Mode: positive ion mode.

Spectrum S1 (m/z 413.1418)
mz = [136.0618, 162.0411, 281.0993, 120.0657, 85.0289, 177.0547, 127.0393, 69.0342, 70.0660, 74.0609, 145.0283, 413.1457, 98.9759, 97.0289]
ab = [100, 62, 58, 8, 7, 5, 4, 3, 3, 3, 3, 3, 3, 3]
annotation = ["C5H6N5+", "C6H4N5O+", "", "C4H10NO3+", "C4H5O2+", "", "", "", "", "C3H8NO+", "", "C15H21N6O8+ precursor", "", ""]
Assignment: Level 3: C15H20N6O8 | [M+H]+ | N6-Threonylcarbamoyladenosine or isomer | OC1C(CO)OC(n2cnc3c(NC(=O)NC(C(=O)O)C(C)O)ncnc32)C1O. Energy setting: 27.5.

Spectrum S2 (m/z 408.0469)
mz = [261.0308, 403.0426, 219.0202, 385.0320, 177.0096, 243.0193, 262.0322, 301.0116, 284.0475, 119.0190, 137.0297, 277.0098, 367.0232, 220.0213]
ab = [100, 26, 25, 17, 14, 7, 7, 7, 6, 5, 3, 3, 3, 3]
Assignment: Not annotated. Energy setting: 27.5.

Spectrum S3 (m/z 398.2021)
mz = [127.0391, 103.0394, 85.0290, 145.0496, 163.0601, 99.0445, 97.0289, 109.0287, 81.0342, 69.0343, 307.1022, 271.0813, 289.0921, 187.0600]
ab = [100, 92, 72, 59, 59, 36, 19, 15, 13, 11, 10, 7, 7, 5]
annotation = ["C6H7O3+", "C4H7O3+", "C4H5O2+", "C6H9O4+", "C6H11O5+", "C5H7O2+", "C5H5O2+", "C6H5O2+", "C5H5O+", "C4H5O+", "", "", "", "C8H11O5+"]
Assignment: Ion C16H32NO10+, likely [M+NH4]+ of C16H28O10; structure open. (p = 0.99). Energy setting: 27.5.
Chance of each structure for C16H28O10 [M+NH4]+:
  CCC(C)OC1OC(COC(=O)CC(C)(O)CC(=O)O)C(O)C(O)C1O (in silico) 0.09
  CCCCOC1OC(COC(=O)CC(C)(O)CC(=O)O)C(O)C(O)C1O (in silico) 0.04
  CC(C)COC1OC(COC(=O)CC(C)(O)CC(=O)O)C(O)C(O)C1O (in silico) 0.03
  none of these 0.84

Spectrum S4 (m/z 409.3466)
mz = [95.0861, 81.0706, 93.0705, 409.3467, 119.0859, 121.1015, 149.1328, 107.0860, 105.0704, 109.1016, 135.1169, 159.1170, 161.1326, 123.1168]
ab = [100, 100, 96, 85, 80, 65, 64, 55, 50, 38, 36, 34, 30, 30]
annotation = ["C7H11+", "C6H9+", "C7H9+", "C29H45O+ precursor", "C9H11+", "C9H13+", "C11H17+", "C8H11+", "C8H9+", "C8H13+", "C10H15+", "C12H15+", "C12H17+", "C9H15+"]
Assignment: Composition C29H45O+; not identified further. (p = 0.99). Energy setting: 27.5.

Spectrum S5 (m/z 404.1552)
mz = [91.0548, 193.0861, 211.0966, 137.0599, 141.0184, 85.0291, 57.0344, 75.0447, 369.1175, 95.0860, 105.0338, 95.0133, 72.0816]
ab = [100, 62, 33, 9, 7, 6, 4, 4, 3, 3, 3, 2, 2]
annotation = ["C7H7+", "C11H13O3+", "C11H15O4+", "C8H9O2+", "C6H5O4+", "C4H5O2+", "", "", "", "", "", "", ""]
Assignment: Ion C17H26NO10+, likely [M+NH4]+ of C17H22O10; structure open. Class: Organooxygen compounds. (p = 0.98). Energy setting: 27.5.
Chance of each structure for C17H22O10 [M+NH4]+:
  O=C(Cc1ccccc1)OCC(CO)OC1OC(C(=O)O)C(O)C(O)C1O (in silico) 0.07
  O=C(Cc1ccccc1)OCC(O)COC1OC(C(=O)O)C(O)C(O)C1O (in silico) 0.04
  none of these 0.89

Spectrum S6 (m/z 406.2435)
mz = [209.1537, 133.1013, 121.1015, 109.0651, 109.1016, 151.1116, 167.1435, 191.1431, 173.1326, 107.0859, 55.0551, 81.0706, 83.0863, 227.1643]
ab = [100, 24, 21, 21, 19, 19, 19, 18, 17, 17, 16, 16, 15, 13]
annotation = ["C13H21O2+", "C10H13+", "C9H13+", "C7H9O+", "C8H13+", "C10H15O+", "C11H19O+", "C13H19O+", "C13H17+", "C8H11+", "C4H7+", "C6H9+", "C6H11+", "C13H23O3+"]
Assignment: Ion C19H36NO8+, likely [M+NH4]+ of C19H32O8; structure open. (p = 0.93). Energy setting: 27.5.

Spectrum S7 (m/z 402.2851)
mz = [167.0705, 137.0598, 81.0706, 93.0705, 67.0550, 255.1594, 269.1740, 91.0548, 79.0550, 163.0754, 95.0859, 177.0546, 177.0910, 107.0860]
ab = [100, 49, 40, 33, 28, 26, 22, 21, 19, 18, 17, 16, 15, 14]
annotation = ["C9H11O3+", "C8H9O2+", "C6H9+", "C7H9+", "C5H7+", "C14H23O4+", "", "C7H7+", "C6H7+", "C10H11O2+", "C7H11+", "C10H9O3+", "C11H13O2+", "C8H11+"]
Assignment: Ion C21H40NO6+, likely [M+NH4]+ of C21H36O6; structure open. (p = 0.97). Energy setting: 27.5.

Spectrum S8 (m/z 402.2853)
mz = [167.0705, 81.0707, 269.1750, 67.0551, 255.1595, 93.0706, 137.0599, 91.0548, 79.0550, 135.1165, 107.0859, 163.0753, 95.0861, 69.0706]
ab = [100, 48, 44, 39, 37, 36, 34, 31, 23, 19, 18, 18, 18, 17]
annotation = ["C9H11O3+", "C6H9+", "C15H25O4+", "C5H7+", "C14H23O4+", "C7H9+", "C8H9O2+", "C7H7+", "C6H7+", "C10H15+", "C8H11+", "C10H11O2+", "C7H11+", "C5H9+"]
Assignment: Ion C21H40NO6+, likely [M+NH4]+ of C21H36O6; structure open. (p = 0.95). Energy setting: 27.5.

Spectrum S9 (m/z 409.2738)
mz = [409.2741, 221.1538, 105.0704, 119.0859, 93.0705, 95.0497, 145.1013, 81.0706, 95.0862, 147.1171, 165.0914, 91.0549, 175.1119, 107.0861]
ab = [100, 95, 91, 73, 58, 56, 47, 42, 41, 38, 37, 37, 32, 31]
annotation = ["C27H37O3+ precursor", "C14H21O2+", "C8H9+", "C9H11+", "C7H9+", "C6H7O+", "C11H13+", "C6H9+", "C7H11+", "C11H15+", "C10H13O2+", "C7H7+", "C12H15O+", "C8H11+"]
Assignment: Composition C27H37O3+; not identified further. (p = 0.99). Energy setting: 27.5.

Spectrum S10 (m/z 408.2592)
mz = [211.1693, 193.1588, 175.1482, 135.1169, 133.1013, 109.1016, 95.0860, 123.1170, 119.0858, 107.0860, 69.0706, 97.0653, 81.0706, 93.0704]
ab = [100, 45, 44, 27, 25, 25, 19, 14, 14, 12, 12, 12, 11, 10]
annotation = ["C13H23O2+", "C13H21O+", "C13H19+", "C10H15+", "C10H13+", "C8H13+", "C7H11+", "C9H15+", "C9H11+", "C8H11+", "C5H9+", "C6H9O+", "C6H9+", "C7H9+"]
Assignment: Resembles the [M+NH4]+ spectrum of a known compound (CC(=O)CCC1=C(C)C(OC2OC(CO)C(O)C(O)C2O)C(O)CC1(C)C, m/z 406.2435); the precursor differs by +H2. Formula C19H34O8, [M+NH4]+. The formula is firmer than the structure. Energy setting: 27.5.

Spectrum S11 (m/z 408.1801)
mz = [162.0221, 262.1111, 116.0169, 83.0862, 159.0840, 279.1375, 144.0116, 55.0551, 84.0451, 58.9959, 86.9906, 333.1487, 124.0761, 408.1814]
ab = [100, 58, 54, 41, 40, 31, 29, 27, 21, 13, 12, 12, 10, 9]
annotation = ["C5H8NO3S+", "C11H20NO4S+", "C4H6NOS+", "C6H11+", "C8H15OS+", "C11H23N2O4S+", "C5H6NO2S+", "C4H7+", "C4H6NO+", "C2H3S+", "C3H3OS+", "C14H25N2O5S+ (C2H5NO2 lost)", "", "C16H30N3O7S+ precursor"]
Assignment: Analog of S-hexyl-glutathione (CCCCCCSCC(NC(=O)CCC(N)C(=O)O)C(=O)NCC(=O)O); mass difference +15.9949, +O. Formula C16H29N3O7S, [M+H]+. The formula is firmer than the structure. Energy setting: 27.5.

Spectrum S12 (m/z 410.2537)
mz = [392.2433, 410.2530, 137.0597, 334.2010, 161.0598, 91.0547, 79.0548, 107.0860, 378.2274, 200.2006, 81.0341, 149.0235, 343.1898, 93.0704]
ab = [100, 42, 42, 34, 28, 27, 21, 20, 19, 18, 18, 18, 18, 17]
annotation = ["C22H34NO5+ (H2O lost)", "C22H36NO6+ precursor", "C8H9O2+", "C19H28NO4+ (C3H8O2 lost)", "C10H9O2+", "C7H7+", "C6H7+", "C8H11+", "C21H32NO5+ (CH4O lost)", "C12H26NO+", "C5H5O+", "C8H5O3+", "", "C7H9+"]
Assignment: Composition C22H36NO6+; not identified further. (p = 1.00). Energy setting: 27.5.

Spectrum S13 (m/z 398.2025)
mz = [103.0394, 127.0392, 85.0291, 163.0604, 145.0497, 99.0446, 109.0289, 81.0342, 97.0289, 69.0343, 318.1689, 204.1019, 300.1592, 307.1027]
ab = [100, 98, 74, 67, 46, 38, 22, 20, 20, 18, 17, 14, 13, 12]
annotation = ["C4H7O3+", "C6H7O3+", "C4H5O2+", "C6H11O5+", "C6H9O4+", "C5H7O2+", "C6H5O2+", "C5H5O+", "C5H5O2+", "C4H5O+", "", "C12H14NO2+", "", ""]
Assignment: Ion C16H32NO10+, likely [M+NH4]+ of C16H28O10; structure open. (p = 0.96). Energy setting: 27.5.
Chance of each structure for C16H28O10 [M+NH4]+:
  CCC(C)OC1OC(COC(=O)CC(C)(O)CC(=O)O)C(O)C(O)C1O (in silico) 0.09
  CCCCOC1OC(COC(=O)CC(C)(O)CC(=O)O)C(O)C(O)C1O (in silico) 0.04
  CC(C)COC1OC(COC(=O)CC(C)(O)CC(=O)O)C(O)C(O)C1O (in silico) 0.03
  none of these 0.84

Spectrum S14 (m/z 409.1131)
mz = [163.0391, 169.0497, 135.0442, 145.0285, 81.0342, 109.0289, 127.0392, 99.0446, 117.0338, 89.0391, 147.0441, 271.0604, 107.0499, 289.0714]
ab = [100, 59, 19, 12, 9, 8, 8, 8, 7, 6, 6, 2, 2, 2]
annotation = ["C9H7O3+", "C8H9O4+", "C8H7O2+", "C9H5O2+", "C5H5O+", "C6H5O2+", "C6H7O3+", "C5H7O2+", "C8H5O+", "C7H5+", "C9H7O2+", "", "", ""]
Assignment: Composition C19H21O10+; not identified further. (p = 0.98). Energy setting: 27.5.

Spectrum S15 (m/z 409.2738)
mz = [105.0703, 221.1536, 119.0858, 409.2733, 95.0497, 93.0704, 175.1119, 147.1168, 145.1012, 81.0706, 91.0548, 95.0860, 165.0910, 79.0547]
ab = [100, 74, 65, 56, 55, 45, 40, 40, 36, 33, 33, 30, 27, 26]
annotation = ["C8H9+", "C14H21O2+", "C9H11+", "C27H37O3+ precursor", "C6H7O+", "C7H9+", "C12H15O+", "C11H15+", "C11H13+", "C6H9+", "C7H7+", "C7H11+", "C10H13O2+", "C6H7+"]
Assignment: Composition C27H37O3+; not identified further. (p = 0.99). Energy setting: 27.5.

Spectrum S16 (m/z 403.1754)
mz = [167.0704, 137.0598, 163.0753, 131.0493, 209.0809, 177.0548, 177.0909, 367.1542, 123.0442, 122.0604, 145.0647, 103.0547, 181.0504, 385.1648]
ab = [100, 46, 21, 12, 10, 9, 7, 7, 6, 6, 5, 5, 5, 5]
annotation = ["C9H11O3+", "C8H9O2+", "C10H11O2+", "C9H7O+", "C11H13O4+", "C10H9O3+", "C11H13O2+", "C22H23O5+ (2 H2O lost)", "C7H7O2+", "", "C10H9O+", "C8H7+", "C9H9O4+", "C22H25O6+ (H2O lost)"]
Assignment: Composition C22H27O7+; not identified further. (p = 1.00). Energy setting: 27.5.

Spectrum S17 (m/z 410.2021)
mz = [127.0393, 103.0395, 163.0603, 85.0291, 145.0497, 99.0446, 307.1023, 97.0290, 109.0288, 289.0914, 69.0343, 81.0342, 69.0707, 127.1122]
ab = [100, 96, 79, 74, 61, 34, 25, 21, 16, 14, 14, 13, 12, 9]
annotation = ["C6H7O3+", "C4H7O3+", "C6H11O5+", "C4H5O2+", "C6H9O4+", "C5H7O2+", "C12H19O9+", "C5H5O2+", "C6H5O2+", "", "C4H5O+", "C5H5O+", "C5H9+", "C8H15O+"]
Assignment: Ion C17H32NO10+, likely [M+NH4]+ of C17H28O10; structure open. (p = 0.98). Energy setting: 27.5.
Chance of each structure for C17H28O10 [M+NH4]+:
  C=C(C)CCOC1OC(COC(=O)CC(C)(O)CC(=O)O)C(O)C(O)C1O (in silico) 0.17
  none of these 0.83

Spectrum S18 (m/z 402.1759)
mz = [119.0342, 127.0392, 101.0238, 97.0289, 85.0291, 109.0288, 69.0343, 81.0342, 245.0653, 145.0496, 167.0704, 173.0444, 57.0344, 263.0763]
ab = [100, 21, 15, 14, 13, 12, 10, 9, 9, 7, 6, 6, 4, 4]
annotation = ["C4H7O4+", "C6H7O3+", "C4H5O3+", "C5H5O2+", "C4H5O2+", "C6H5O2+", "C4H5O+", "C5H5O+", "C10H13O7+", "C6H9O4+", "C9H11O3+", "C7H9O5+", "C3H5O+", "C10H15O8+"]
Assignment: Ion C18H28NO9+, likely [M+NH4]+ of C18H24O9; structure open. (p = 0.98). Energy setting: 27.5.
Chance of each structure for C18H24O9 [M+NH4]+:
  COC(=O)CC(=O)OCC1OC(OCCc2ccccc2)C(O)C(O)C1O (in silico) 0.19
  none of these 0.81

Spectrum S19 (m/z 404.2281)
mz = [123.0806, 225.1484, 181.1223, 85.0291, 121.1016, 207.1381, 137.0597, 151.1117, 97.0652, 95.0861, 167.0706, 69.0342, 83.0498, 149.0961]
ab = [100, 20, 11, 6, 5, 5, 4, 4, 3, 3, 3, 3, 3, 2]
annotation = ["C8H11O+", "C13H21O3+", "C11H17O2+", "C4H5O2+", "C9H13+", "C13H19O2+", "C8H9O2+", "", "", "", "", "", "", ""]
Assignment: Ion C19H34NO8+, likely [M+NH4]+ of C19H30O8; structure open. (p = 0.96). Energy setting: 27.5.
Chance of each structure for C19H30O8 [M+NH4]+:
  CC1=CC(=O)CC(C)(C)C1C1OC1C(C)OC1OC(CO)C(O)C(O)C1O (in silico) 0.07
  CC(=O)CCC1=C(C)C(=O)C(OC2OC(CO)C(O)C(O)C2O)CC1(C)C 0.06
  none of these 0.87

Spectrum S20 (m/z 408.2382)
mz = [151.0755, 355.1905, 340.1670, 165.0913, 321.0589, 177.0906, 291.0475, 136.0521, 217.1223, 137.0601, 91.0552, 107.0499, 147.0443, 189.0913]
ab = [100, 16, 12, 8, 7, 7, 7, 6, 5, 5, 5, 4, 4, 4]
annotation = ["C9H11O2+", "C22H27O4+ (2 H2O + NH3 lost)", "C21H24O4+•", "C10H13O2+", "", "C11H13O2+", "", "", "C14H17O2+", "C8H9O2+", "C7H7+", "C7H7O+", "", ""]
Assignment: Ion C22H34NO6+, likely [M+NH4]+ of C22H30O6; structure open. (p = 0.96). Energy setting: 27.5.
Chance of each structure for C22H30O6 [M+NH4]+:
  2,3-bis[(3,4-dimethoxyphenyl)methyl]butane-1,4-diol, COc1ccc(CC(CO)C(CO)Cc2ccc(OC)c(OC)c2)cc1OC 0.52
  none of these 0.48

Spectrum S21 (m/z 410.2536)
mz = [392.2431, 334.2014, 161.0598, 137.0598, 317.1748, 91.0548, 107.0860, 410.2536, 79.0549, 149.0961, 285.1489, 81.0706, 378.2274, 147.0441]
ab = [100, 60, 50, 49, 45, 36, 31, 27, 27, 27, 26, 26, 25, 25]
annotation = ["C22H34NO5+ (H2O lost)", "C19H28NO4+ (C3H8O2 lost)", "C10H9O2+", "C8H9O2+", "C19H25O4+ (C3H11NO2 lost)", "C7H7+", "C8H11+", "C22H36NO6+ precursor", "C6H7+", "C10H13O+", "", "C6H9+", "C21H32NO5+ (CH4O lost)", "C9H7O2+"]
Assignment: Composition C22H36NO6+; not identified further. (p = 1.00). Energy setting: 27.5.

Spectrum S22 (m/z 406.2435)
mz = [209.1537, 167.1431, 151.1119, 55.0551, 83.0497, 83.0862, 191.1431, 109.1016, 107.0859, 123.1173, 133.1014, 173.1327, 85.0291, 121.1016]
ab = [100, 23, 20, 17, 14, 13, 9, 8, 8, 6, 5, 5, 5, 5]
annotation = ["C13H21O2+", "C11H19O+", "C10H15O+", "C4H7+", "C5H7O+", "C6H11+", "C13H19O+", "C8H13+", "C8H11+", "C9H15+", "C10H13+", "C13H17+", "C4H5O2+", "C9H13+"]
Assignment: Ion C19H36NO8+, likely [M+NH4]+ of C19H32O8; structure open. (p = 0.99). Energy setting: 27.5.

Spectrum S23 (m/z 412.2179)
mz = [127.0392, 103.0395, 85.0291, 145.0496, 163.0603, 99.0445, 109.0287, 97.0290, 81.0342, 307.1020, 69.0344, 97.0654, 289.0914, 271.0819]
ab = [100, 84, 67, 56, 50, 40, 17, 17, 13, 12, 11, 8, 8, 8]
annotation = ["C6H7O3+", "C4H7O3+", "C4H5O2+", "C6H9O4+", "C6H11O5+", "C5H7O2+", "C6H5O2+", "C5H5O2+", "C5H5O+", "", "C4H5O+", "C6H9O+", "", ""]
Assignment: Ion C17H34NO10+, likely [M+NH4]+ of C17H30O10; structure open. (p = 0.98). Energy setting: 27.5.
Chance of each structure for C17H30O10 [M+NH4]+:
  CCCC(C)OC1OC(COC(=O)CC(C)(O)CC(=O)O)C(O)C(O)C1O 0.24
  CC(C)CCOC1OC(COC(=O)CC(C)(O)CC(=O)O)C(O)C(O)C1O (in silico) 0.03
  none of these 0.73

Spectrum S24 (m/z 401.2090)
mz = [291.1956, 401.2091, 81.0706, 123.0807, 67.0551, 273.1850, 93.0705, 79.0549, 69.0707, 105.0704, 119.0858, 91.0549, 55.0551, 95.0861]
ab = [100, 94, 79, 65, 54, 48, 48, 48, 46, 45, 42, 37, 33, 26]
annotation = ["C18H27O3+", "C22H34KO4+ precursor", "C6H9+", "C8H11O+", "C5H7+", "C18H25O2+", "C7H9+", "C6H7+", "C5H9+", "C8H9+", "C9H11+", "C7H7+", "C4H7+", "C7H11+"]
Assignment: Level 4: C22H34O4 | [M+K]+. Energy setting: 27.5.

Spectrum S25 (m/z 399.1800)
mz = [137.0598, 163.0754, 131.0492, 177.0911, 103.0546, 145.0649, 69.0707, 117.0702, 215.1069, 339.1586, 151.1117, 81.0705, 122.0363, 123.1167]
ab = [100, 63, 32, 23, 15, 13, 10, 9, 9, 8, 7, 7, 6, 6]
annotation = ["C8H9O2+", "C10H11O2+", "C9H7O+", "C11H13O2+", "C8H7+", "C10H9O+", "C5H9+", "C9H9+", "C14H15O2+", "", "C10H15O+", "C6H9+", "", "C9H15+"]
Assignment: Composition C23H27O6+; not identified further. (p = 0.90). Energy setting: 27.5.

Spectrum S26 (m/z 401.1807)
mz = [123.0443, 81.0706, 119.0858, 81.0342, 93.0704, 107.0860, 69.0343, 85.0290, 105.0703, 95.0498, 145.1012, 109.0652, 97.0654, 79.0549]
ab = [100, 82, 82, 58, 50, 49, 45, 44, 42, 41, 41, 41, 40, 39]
annotation = ["C7H7O2+", "C6H9+", "C9H11+", "C5H5O+", "C7H9+", "C8H11+", "C4H5O+", "C4H5O2+", "C8H9+", "C6H7O+", "C11H13+", "C7H9O+", "C6H9O+", "C6H7+"]
Assignment: Ion C19H29O9+, likely [M+H]+ of C19H28O9; structure open. (p = 0.87). Energy setting: 27.5.

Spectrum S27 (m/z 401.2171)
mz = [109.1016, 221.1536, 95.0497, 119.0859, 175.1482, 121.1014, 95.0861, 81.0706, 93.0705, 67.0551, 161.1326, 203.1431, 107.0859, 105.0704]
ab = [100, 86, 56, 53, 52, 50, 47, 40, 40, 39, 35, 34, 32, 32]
annotation = ["C8H13+", "C14H21O2+", "C6H7O+", "C9H11+", "C13H19+", "C9H13+", "C7H11+", "C6H9+", "C7H9+", "C5H7+", "C12H17+", "C14H19O+", "C8H11+", "C8H9+"]
Assignment: Ion C20H33O8+, likely [M+H]+ of C20H32O8; structure open. (p = 0.89). Energy setting: 27.5.
Chance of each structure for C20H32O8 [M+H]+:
  CC(=CCC1(O)C(C)=CC(=O)CC1(C)C)COC1OC(CO)C(O)C(O)C1O 0.12
  none of these 0.88

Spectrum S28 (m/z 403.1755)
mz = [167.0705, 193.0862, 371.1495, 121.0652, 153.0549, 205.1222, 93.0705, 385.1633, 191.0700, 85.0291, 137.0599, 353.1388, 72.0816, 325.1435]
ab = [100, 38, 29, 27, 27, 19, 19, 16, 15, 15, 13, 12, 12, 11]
annotation = ["C9H11O3+", "C11H13O3+", "C21H23O6+ (CH4O lost)", "C8H9O+", "C8H9O3+", "C13H17O2+", "C7H9+", "", "C11H11O3+", "C4H5O2+", "C8H9O2+", "C21H21O5+ (CH6O2 lost)", "", "C20H21O4+ (C2H6O3 lost)"]
Assignment: Formula only (level 4): C22H26O7, [M+H]+. Energy setting: 27.5.

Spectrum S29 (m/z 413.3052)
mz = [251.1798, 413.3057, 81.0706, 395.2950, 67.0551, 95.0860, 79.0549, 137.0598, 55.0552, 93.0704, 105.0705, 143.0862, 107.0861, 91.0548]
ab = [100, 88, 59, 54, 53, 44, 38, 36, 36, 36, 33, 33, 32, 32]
annotation = ["C19H23+", "C27H41O3+ precursor", "C6H9+", "C27H39O2+ (H2O lost)", "C5H7+", "C7H11+", "C6H7+", "C8H9O2+", "C4H7+", "C7H9+", "C8H9+", "C11H11+", "C8H11+", "C7H7+"]
Assignment: Ion C27H41O3+, likely [M+H-2H2O]+ of C27H44O5; structure open. (p = 0.84). Energy setting: 27.5.
Chance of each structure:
  Calcipotriol, C=C1C(=CC=C2CCCC3(C)C2CCC3C(C)C=CC(O)C2CC2)CC(O)CC1O as [M+H]+ 0.14
  CC(CO)CCC(=O)C(C)C1C(=O)CC2C3CC(O)C4CC(O)CCC4(C)C3CCC21C as [M+H-2H2O]+ (in silico) 0.13
  Agigenin, CC1CCC2(OC1)OC1CC3C4CC(O)C5CC(O)C(O)CC5(C)C4CCC3(C)C1C2C as [M+H-2H2O]+ 0.05
  none of these 0.68

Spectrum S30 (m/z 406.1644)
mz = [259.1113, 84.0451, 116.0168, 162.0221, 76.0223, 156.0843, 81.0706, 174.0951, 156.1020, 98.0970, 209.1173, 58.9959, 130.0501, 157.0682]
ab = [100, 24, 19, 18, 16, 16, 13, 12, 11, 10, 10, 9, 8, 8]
annotation = ["C11H19N2O3S+", "C4H6NO+", "C4H6NOS+", "C5H8NO3S+", "C2H6NS+", "C8H14NS+", "C6H9+", "C8H16NOS+", "C8H14NO2+", "C6H12N+", "C12H17O3+", "C2H3S+", "C5H8NO3+", "C8H13OS+"]
Assignment: Ion C16H28N3O7S+, likely [M+H]+ of C16H27N3O7S; structure open. Class: Carboxylic acids and derivatives. (p = 0.93). Energy setting: 27.5.
Chance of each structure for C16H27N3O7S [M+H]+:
  CCCC(CC=O)SCC(NC(=O)CCC(N)C(=O)O)C(=O)NCC(=O)O 0.30
  none of these 0.70

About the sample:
Organism listed for the study: Musa balbisiana
Mass spectrometer: Q Exactive
Dataset: Reference metabolome of Musa balbisiana, several tissues, redundant spectra removed
